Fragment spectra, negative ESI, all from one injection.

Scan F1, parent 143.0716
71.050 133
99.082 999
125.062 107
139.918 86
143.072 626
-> C7H11O3-; most likely C7H12O3 as [M-H]-. No structure assigned. Estimated probability 0.99. Retention 2.1 min. Energy setting: 77.
Possible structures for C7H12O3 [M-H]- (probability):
7-oxoheptanoic acid, O=CCCCCCC(=O)O, p=0.05
5-Acetylvaleric Acid, CC(=O)CCCCC(=O)O, p=0.04
3-formylhexanoic acid, CCCC(C=O)CC(=O)O, p=0.03
other, p=0.88
Fragment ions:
143.072: C7H11O3- (precursor)
125.062: C7H9O2- (loss of H2O)
99.082: C6H11O- (loss of CO2)
71.050: C4H7O- (loss of C3H4O2)

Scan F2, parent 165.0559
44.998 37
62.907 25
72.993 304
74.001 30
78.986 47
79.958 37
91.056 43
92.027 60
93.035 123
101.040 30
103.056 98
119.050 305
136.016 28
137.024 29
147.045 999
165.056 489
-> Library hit: 3-phenyllactic acid; C9H10O3; [M-H]-; O=C(O)C(O)Cc1ccccc1. The spectrum does not separate it from Tropic acid (O=C(O)C(CO)c1ccccc1). Belongs to Phenylpropanoic acids. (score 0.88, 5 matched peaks). Retention 2.3 min. Energy setting: 77.
Fragment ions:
165.056: C9H9O3- (precursor)
147.045: C9H7O2- (loss of H2O)
119.050: C8H7O- (loss of CH2O2)
103.056: C8H7- (loss of CH2O3)
91.056: C7H7- (loss of C2H2O3)
72.993: C2HO3- (loss of C7H8)

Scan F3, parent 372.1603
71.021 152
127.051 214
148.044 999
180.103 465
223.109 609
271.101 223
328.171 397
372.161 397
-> C16H26N3O5S-; most likely C16H27N3O5S as [M-H]-. No structure assigned. Estimated probability 0.92. Retention 2.4 min. Energy setting: 77.
Possible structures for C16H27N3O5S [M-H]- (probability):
CCC(C)C(NC(=O)C1CCC(=O)N1)C(=O)NC(CCSC)C(=O)O (in silico), p=0.06
CSCCC(NC(=O)C(CC(C)C)NC(=O)C1CCC(=O)N1)C(=O)O (in silico), p=0.05
other, p=0.89
Fragment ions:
372.161: C16H26N3O5S- (precursor)
328.171: C15H26N3O3S- (loss of CO2)
271.101: C13H19O4S-
223.109: C11H15N2O3-
180.103: C10H14NO2-
148.044: C5H10NO2S-
127.051: C5H7N2O2-

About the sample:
Source: Escherichia coli
Instrument: Thermo Orbitrap Exploris 240
Time: 2 h
Material: bacterial cell pellet
Dose: 4x MIC
Strain: clinical isolate
This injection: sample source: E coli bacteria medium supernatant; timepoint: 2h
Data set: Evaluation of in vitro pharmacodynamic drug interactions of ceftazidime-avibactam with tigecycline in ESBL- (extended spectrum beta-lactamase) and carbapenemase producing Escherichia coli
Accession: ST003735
